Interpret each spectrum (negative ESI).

{"spectrum": "S1", "pepmass": 451.3297, "charge_state": "1-", "collision_energy": 27.5, "data": [[59.013, 0.8], [81.033, 8.2, "C3H3N3-•"], [83.049, 24.8], [107.060, 0.7], [108.044, 1.2], [125.071, 2.7], [143.082, 1.7], [191.055, 1.3], [207.150, 3.5, "C12H19N2O-"], [224.176, 5.0, "C12H22N3O-"], [225.160, 12.9, "C12H21N2O2-"], [242.187, 2.0, "C12H24N3O2-"], [324.265, 1.8, "C18H34N3O2- (loss of C6H9NO2)"], [333.229, 5.1, "C18H29N4O2- (loss of C6H14O2)"], [351.240, 1.3, "C18H31N4O3- (loss of C6H12O)"], [367.271, 1.1, "C19H35N4O3- (loss of C5H8O)"], [433.318, 6.0, "C24H41N4O3- (loss of H2O)"], [451.329, 100.0, "C24H43N4O4- precursor"]]}
Composition C24H43N4O4-; not identified further. Likely class: Lactams.

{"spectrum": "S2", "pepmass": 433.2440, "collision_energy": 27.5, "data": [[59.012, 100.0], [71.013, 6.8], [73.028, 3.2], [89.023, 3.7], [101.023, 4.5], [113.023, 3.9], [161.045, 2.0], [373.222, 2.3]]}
No annotation.

{"spectrum": "S3", "pepmass": 411.0931, "charge_state": "1-", "collision_energy": 27.5, "data": [[59.012, 4.5], [145.028, 2.8], [189.018, 2.0], [206.021, 10.9, "C10H6O5-•"], [207.029, 100.0, "C10H7O5-"], [208.032, 5.0], [411.092, 18.8, "C18H19O11- precursor"]]}
Ion C18H19O11-, likely [M-H]- of C18H20O11; structure open.

{"spectrum": "S4", "pepmass": 443.3376, "charge_state": "1-", "collision_energy": 27.5, "data": [[59.012, 2.5], [307.301, 98.1, "C21H39O- (loss of C4H8O5)"], [308.304, 9.8], [351.290, 45.9, "C22H39O3- (loss of C3H8O3)"], [352.295, 4.1], [369.301, 100.0, "C22H41O4- (loss of C3H6O2)"], [370.304, 9.7], [443.338, 55.1, "C25H47O6- precursor"]]}
Composition C25H47O6-; not identified further.

{"spectrum": "S5", "pepmass": 474.2624, "charge_state": "1-", "collision_energy": 27.5, "data": [[78.958, 34.9], [96.968, 2.4], [140.011, 3.4], [152.995, 5.2], [171.006, 5.3, "C3H8O6P-"], [214.048, 4.0, "C5H13NO6P-"], [277.217, 100.0, "C18H29O2- (loss of C5H12NO5P)"], [278.220, 9.7], [474.262, 23.5, "C23H41NO7P- precursor"]]}
lysophosphatidylethanolamine; LPE 18:3; C23H42NO7P; [M-H]-.

{"spectrum": "S6", "pepmass": 474.2624, "charge_state": "1-", "collision_energy": 27.5, "data": [[78.958, 26.4], [140.011, 7.4], [152.995, 2.1], [196.037, 13.6], [214.048, 3.0], [277.217, 100.0, "C18H29O2- (loss of C5H12NO5P)"], [278.220, 9.4], [474.262, 27.5, "C23H41NO7P- precursor"]]}
lysophosphatidylethanolamine; LPE 18:3; C23H42NO7P; [M-H]-.

{"spectrum": "S7", "pepmass": 425.2182, "charge_state": "1-", "collision_energy": 27.5, "data": [[59.013, 3.8], [148.052, 2.6], [205.123, 18.3, "C13H17O2-"], [206.094, 5.5], [220.146, 100.0, "C14H20O2-•"], [221.152, 12.8], [368.147, 3.0], [425.218, 18.1, "C22H33O8- precursor"]]}
Ion C22H33O8-, likely [M-H]- of C22H34O8; structure open. Likely class: Organooxygen compounds.

{"spectrum": "S8", "pepmass": 452.2781, "charge_state": "1-", "collision_energy": 27.5, "data": [[78.958, 19.1], [140.011, 5.1], [196.037, 9.7, "C5H11NO5P-"], [214.048, 2.1], [255.233, 100.0, "C16H31O2- (loss of C5H12NO5P)"], [256.236, 9.3], [452.278, 23.6, "C21H43NO7P- precursor"]]}
Fragments are those of a lysophosphatidylethanolamine. Mass fits LPE 16:0, C21H44NO7P, as [M-H]-.

{"spectrum": "S9", "pepmass": 452.2780, "charge_state": "1-", "collision_energy": 27.5, "data": [[78.958, 5.7], [140.011, 2.1], [214.048, 2.0], [255.233, 100.0, "C16H31O2- (loss of C5H12NO5P)"], [256.236, 9.4], [393.196, 6.0], [452.278, 9.2, "C21H43NO7P- precursor"]]}
lysophosphatidylethanolamine; LPE 16:0; C21H44NO7P; [M-H]-.

{"spectrum": "S10", "pepmass": 436.2469, "charge_state": "1-", "collision_energy": 27.5, "data": [[59.013, 2.9], [69.878, 2.3], [78.958, 20.5], [140.011, 6.1], [152.995, 2.3], [196.037, 11.3, "C5H11NO5P-"], [214.049, 2.1], [239.201, 100.0, "C15H27O2- (loss of C5H12NO5P)"], [240.205, 6.3], [436.247, 23.2, "C20H39NO7P- precursor"]]}
[M-H]- of LPE 15:1, C20H40NO7P (rule-based lipid annotation).

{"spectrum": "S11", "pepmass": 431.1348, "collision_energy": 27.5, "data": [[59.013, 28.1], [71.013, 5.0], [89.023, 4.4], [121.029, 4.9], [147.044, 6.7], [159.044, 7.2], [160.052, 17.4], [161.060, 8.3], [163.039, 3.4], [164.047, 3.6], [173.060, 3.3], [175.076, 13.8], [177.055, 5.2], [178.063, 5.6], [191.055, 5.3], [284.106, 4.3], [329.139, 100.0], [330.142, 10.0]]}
Unassigned.

{"spectrum": "S12", "pepmass": 419.1709, "charge_state": "1-", "collision_energy": 27.5, "data": [[59.013, 12.7], [137.023, 9.1], [151.039, 7.4], [163.039, 7.1], [175.039, 26.8], [176.047, 9.1], [180.042, 9.6], [189.055, 9.7, "C11H9O3-"], [190.063, 26.1], [191.071, 20.9, "C11H11O3-"], [193.050, 8.7, "C10H9O4-"], [194.058, 7.9], [205.086, 21.0, "C12H13O3-"], [207.066, 8.4, "C11H11O4-"], [208.073, 12.0, "C11H12O4-•"], [347.151, 13.1, "C19H23O6- (loss of C3H4O2)"], [389.160, 100.0, "C21H25O7- (loss of CH2O)"], [390.163, 13.0]]}
Ion C22H27O8-, likely [M-H]- of C22H28O8; structure open.
Ranked candidates for C22H28O8 [M-H]-: COc1cc(CC2COC(c3cc(OC)c(O)c(OC)c3)C2CO)cc(OC)c1O: 43%; something else: 57%

{"spectrum": "S13", "pepmass": 449.1452, "charge_state": "1-", "collision_energy": 27.5, "data": [[85.028, 10.4], [87.007, 7.9], [93.033, 7.2], [172.052, 7.5], [173.045, 11.7], [173.060, 9.8], [187.076, 52.3, "C12H11O2-"], [191.055, 100.0, "C7H11O6-"], [201.055, 10.0, "C12H9O3-"], [202.063, 18.4], [213.091, 15.0, "C14H13O2-"], [215.071, 17.6, "C13H11O3-"], [229.087, 8.2, "C14H13O3-"], [231.067, 8.4, "C13H11O4-"], [231.102, 32.6, "C14H15O3-"], [257.082, 12.5, "C15H13O4- (loss of C7H12O6)"], [275.092, 57.7, "C15H15O5- (loss of C7H10O5)"], [449.145, 9.7, "C22H25O10- precursor"]]}
Ion C22H25O10-, likely [M-H]- of C22H26O10; structure open.

{"spectrum": "S14", "pepmass": 411.0933, "charge_state": "1-", "collision_energy": 27.5, "data": [[59.013, 17.6], [71.013, 6.9], [87.007, 5.8], [125.023, 13.7], [135.044, 4.9], [161.023, 6.4], [163.039, 4.4, "C9H7O3-"], [177.018, 12.1], [189.019, 7.1], [190.026, 6.1], [191.034, 18.2], [191.055, 15.7], [205.014, 17.0], [206.021, 62.4, "C10H6O5-•"], [207.029, 100.0, "C10H7O5-"], [351.073, 7.6, "C16H15O9- (loss of C2H4O2)"], [369.082, 13.3], [411.093, 85.2, "C18H19O11- precursor"]]}
Ion C18H19O11-, likely [M-H]- of C18H20O11; structure open.
Ranked candidates for C18H20O11 [M-H]-: COc1c(OC(C)=O)cc2c(c1O)C1OC(COC(C)=O)C(O)C(O)C1OC2=O: 22%; COc1ccc2c(OC3OC(CO)C(O)C(O)C3O)c(OC(C)=O)c(=O)oc2c1: 5%; something else: 73%

{"spectrum": "S15", "pepmass": 478.2938, "charge_state": "1-", "collision_energy": 27.5, "data": [[78.958, 20.1], [152.995, 3.5], [171.005, 2.5], [214.048, 2.5], [281.248, 100.0, "C18H33O2- (loss of C5H12NO5P)"], [282.252, 9.8], [478.294, 17.1, "C23H45NO7P- precursor"]]}
lysophosphatidylethanolamine; LPE 18:1; C23H46NO7P; [M-H]-. Double-bond position and branching are not determined.

{"spectrum": "S16", "pepmass": 419.1709, "charge_state": "1-", "collision_energy": 27.5, "data": [[59.013, 10.7], [137.024, 8.2, "C7H5O3-"], [147.044, 5.0], [151.039, 8.4], [163.039, 8.1, "C9H7O3-"], [175.039, 27.6], [176.047, 8.5], [180.042, 12.6], [189.055, 10.0, "C11H9O3-"], [190.063, 28.1, "C11H10O3-•"], [191.071, 18.4, "C11H11O3-"], [193.050, 11.2], [194.058, 9.1], [205.086, 22.3, "C12H13O3-"], [207.065, 9.2, "C11H11O4-"], [208.074, 10.7, "C11H12O4-•"], [389.161, 100.0, "C21H25O7- (loss of CH2O)"], [390.164, 11.8]]}
Ion C22H27O8-, likely [M-H]- of C22H28O8; structure open.
Ranked candidates for C22H28O8 [M-H]-: COc1cc(CC2COC(c3cc(OC)c(O)c(OC)c3)C2CO)cc(OC)c1O: 43%; something else: 57%

{"spectrum": "S17", "pepmass": 455.2414, "charge_state": "1-", "collision_energy": 27.5, "data": [[78.958, 7.5], [152.995, 15.1], [162.838, 4.2], [227.032, 3.0], [227.201, 100.0, "C14H27O2-"], [228.205, 7.1], [455.241, 22.1, "C20H40O9P- precursor"]]}
lysophosphatidylglycerol; LPG 14:0; C20H41O9P; [M-H]-.

{"spectrum": "S18", "pepmass": 476.2779, "charge_state": "1-", "collision_energy": 27.5, "data": [[78.958, 20.5], [140.011, 5.5], [196.037, 10.5, "C5H11NO5P-"], [214.048, 2.7], [279.233, 100.0, "C18H31O2- (loss of C5H12NO5P)"], [280.236, 9.5], [476.278, 25.8, "C23H43NO7P- precursor"]]}
[M-H]- of LPE 18:2, C23H44NO7P (rule-based lipid annotation). The chain is known only by its carbons and double bonds.

{"spectrum": "S19", "pepmass": 425.2908, "charge_state": "1-", "collision_energy": 27.5, "data": [[59.012, 2.0], [183.138, 11.3], [193.122, 1.3], [195.138, 25.9, "C12H19O2-"], [196.142, 1.5], [211.133, 34.0, "C12H19O3-"], [212.137, 2.1], [213.149, 9.9, "C12H21O3-"], [214.152, 0.7], [315.269, 3.5, "C22H35O- (loss of C2H6O5)"], [333.279, 0.8], [341.248, 0.7], [359.259, 3.4, "C23H35O3- (loss of CH6O3)"], [377.271, 2.7, "C23H37O4- (loss of CH4O2)"], [395.281, 1.0], [407.280, 1.4, "C24H39O5- (loss of H2O)"], [425.291, 100.0, "C24H41O6- precursor"]]}
Composition C24H41O6-; not identified further.

{"spectrum": "S20", "pepmass": 478.2939, "charge_state": "1-", "collision_energy": 27.5, "data": [[78.958, 78.1], [96.969, 4.0], [140.011, 5.2], [152.995, 12.2], [171.006, 12.5, "C3H8O6P-"], [196.037, 9.0], [214.048, 2.7], [281.248, 100.0, "C18H33O2- (loss of C5H12NO5P)"], [282.252, 11.1], [478.294, 64.5, "C23H45NO7P- precursor"]]}
Fragments are those of a lysophosphatidylethanolamine. Mass fits LPE 18:1, C23H46NO7P, as [M-H]-. Double-bond position and branching are not determined.

{"spectrum": "S21", "pepmass": 465.1052, "charge_state": "1-", "collision_energy": 27.5, "data": [[57.033, 7.4], [107.013, 9.0], [109.028, 6.0], [125.023, 100.0], [149.023, 12.3], [151.003, 27.2], [153.018, 27.4], [175.039, 9.9], [177.018, 18.3], [178.998, 21.2], [181.013, 13.3, "C8H5O5-"], [191.055, 8.0], [199.039, 6.5], [275.056, 21.6, "C14H11O6- (loss of C7H10O6)"], [285.040, 45.5, "C15H9O6- (loss of C6H12O6)"], [299.057, 7.3, "C16H11O6- (loss of C5H10O6)"], [303.051, 73.5, "C15H11O7- (loss of C6H10O5)"], [341.051, 6.7, "C14H13O10- (loss of C7H8O2)"]]}
[M-H]-, C21H22O12, O=C1c2c(O)cc(OC3OC(CO)C(O)C(O)C3O)cc2OC(c2ccc(O)c(O)c2)C1O, Taxifolin 7-glucoside [level 2] A positional isomer or stereoisomer could give the same spectrum.

{"spectrum": "S22", "pepmass": 477.1037, "charge_state": "1-", "collision_energy": 27.5, "data": [[59.013, 17.9], [215.035, 4.6, "C12H7O4-"], [242.022, 8.8], [243.030, 38.9, "C13H7O5-"], [257.045, 11.5, "C14H9O5-"], [270.017, 10.4], [271.025, 45.2], [285.040, 21.2, "C15H9O6- (loss of C7H12O6)"], [286.047, 7.5], [287.021, 4.7], [299.020, 17.1], [300.027, 6.0, "C15H8O7-•"], [314.043, 42.4, "C16H10O7-•"], [315.014, 7.6], [315.049, 11.6], [330.038, 7.7], [331.046, 8.8], [477.103, 100.0, "C22H21O12- precursor"]]}
Formula C22H22O12, ion [M-H]-. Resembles Isorhamnetin-3-O-glucoside (COc1cc(-c2oc3cc(O)cc(O)c3c(=O)c2OC2OC(CO)C(O)C(O)C2O)ccc1O) but not peak for peak; possibly an isomer.

{"spectrum": "S23", "pepmass": 476.2781, "charge_state": "1-", "collision_energy": 27.5, "data": [[78.958, 10.8], [140.011, 2.5], [214.048, 2.6], [239.201, 2.1], [240.205, 3.4], [279.233, 100.0, "C18H31O2- (loss of C5H12NO5P)"], [280.236, 9.4], [476.278, 11.3, "C23H43NO7P- precursor"]]}
Lipid: LPE 18:2 (C23H44NO7P, [M-H]-). The chain is known only by its carbons and double bonds.

{"spectrum": "S24", "pepmass": 445.2359, "charge_state": "1-", "collision_energy": 27.5, "data": [[78.958, 6.5], [110.984, 5.2], [167.011, 2.4], [185.021, 4.4, "C4H10O6P-"], [277.217, 100.0, "C18H29O2- (loss of C4H9O5P)"], [278.221, 10.4], [445.236, 5.8, "C22H38O7P- precursor"]]}
Ion C22H38O7P-, likely [M-H]- of C22H39O7P; structure open. Likely class: Glycerophospholipids.
Ranked candidates for C22H39O7P [M-H]-: CCC=CCC=CCC=CCCCCCCCC(=O)OCC(O)COP(=O)(O)OC (in silico): 13%; CCC=CCC=CCC=CCCCCCCCC(=O)OC(CO)COP(=O)(O)OC (in silico): 4%; something else: 83%

{"spectrum": "S25", "pepmass": 477.1036, "charge_state": "1-", "collision_energy": 27.5, "data": [[59.012, 12.7], [151.003, 3.5], [199.039, 3.9, "C12H7O3-"], [215.034, 4.2, "C12H7O4-"], [227.034, 4.4, "C13H7O4-"], [242.021, 10.8], [243.029, 41.0, "C13H7O5-"], [257.045, 11.1, "C14H9O5-"], [270.017, 11.6], [271.025, 44.5], [272.028, 4.2], [285.040, 22.0, "C15H9O6- (loss of C7H12O6)"], [286.047, 8.2], [299.020, 9.2], [300.027, 5.9], [314.043, 48.0, "C16H10O7-•"], [315.050, 12.1], [477.103, 100.0, "C22H21O12- precursor"]]}
Putatively Isorhamnetin-3-O-glucoside (C22H22O12, [M-H]-): c1(O)cc(O)cc2oc(-c3ccc(O)c(OC)c3)c(OC3OC(CO)C(O)C(O)C3O)c(=O)c12 No standard was run, so an isomer is possible.

{"spectrum": "S26", "pepmass": 421.2595, "charge_state": "1-", "collision_energy": 27.5, "data": [[59.013, 5.9], [70.074, 2.5], [83.049, 6.6], [97.065, 2.8], [111.080, 3.1], [125.096, 8.4], [171.102, 22.5], [205.159, 3.2, "C14H21O-"], [209.118, 2.7, "C12H17O3-"], [211.134, 5.8, "C12H19O3-"], [233.154, 29.6, "C15H21O2- (loss of C9H16O4)"], [234.158, 3.2], [249.150, 12.0, "C15H21O3- (loss of C9H16O3)"], [377.269, 2.6], [385.237, 4.8], [403.249, 57.8, "C24H35O5- (loss of H2O)"], [404.252, 6.9], [421.259, 100.0, "C24H37O6- precursor"]]}
Composition C24H37O6-; not identified further.

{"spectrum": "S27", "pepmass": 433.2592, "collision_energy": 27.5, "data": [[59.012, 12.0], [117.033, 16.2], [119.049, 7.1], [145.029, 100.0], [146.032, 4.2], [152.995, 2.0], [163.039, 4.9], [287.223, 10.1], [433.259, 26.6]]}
Not annotated.

{"spectrum": "S28", "pepmass": 447.0931, "charge_state": "1-", "collision_energy": 27.5, "data": [[59.012, 8.2], [93.033, 2.0], [151.002, 2.7], [191.055, 6.1], [211.134, 2.3], [227.034, 78.1, "C13H7O4-"], [228.038, 4.8], [229.086, 2.5], [255.029, 100.0], [256.035, 14.3], [284.032, 88.7, "C15H8O6-•"], [285.039, 26.3], [447.093, 97.4, "C21H19O11- precursor"]]}
[M-H]- of Kaempferol-3-O-glucoside (C21H20O11); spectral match. O=c1c(OC2OC(CO)C(O)C(O)C2O)c(-c2ccc(O)cc2)oc2cc(O)cc(O)c12 Stereochemistry is not determined. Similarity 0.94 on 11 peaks.

{"spectrum": "S29", "pepmass": 477.1037, "charge_state": "1-", "collision_energy": 27.5, "data": [[59.012, 30.4], [71.012, 3.9], [89.023, 4.9], [101.023, 2.8], [109.028, 3.5], [121.028, 5.6], [165.018, 13.5, "C8H5O4-"], [193.013, 2.9], [227.034, 4.0, "C13H7O4-"], [243.029, 7.9, "C13H7O5-"], [271.025, 73.6], [272.029, 6.4], [299.020, 99.6], [300.025, 17.7], [314.043, 100.0, "C16H10O7-•"], [315.050, 69.7, "C16H11O7- (loss of C6H10O5)"], [316.054, 5.3], [477.103, 90.8, "C22H21O12- precursor"]]}
Level 2: Rhamnetin 3-galactoside | C22H22O12 | [M-H]- | COc1cc(O)c2c(=O)c(OC3OC(CO)C(O)C(O)C3O)c(-c3ccc(O)c(O)c3)oc2c1 Regioisomers cannot be ruled out by MS2. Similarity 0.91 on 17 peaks.

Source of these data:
Organism listed for the study: Hemerocallis fulva
Acquired on: Q Exactive
Study: Reference metabolome of Hemerocallis fulva, several tissues, redundant spectra removed
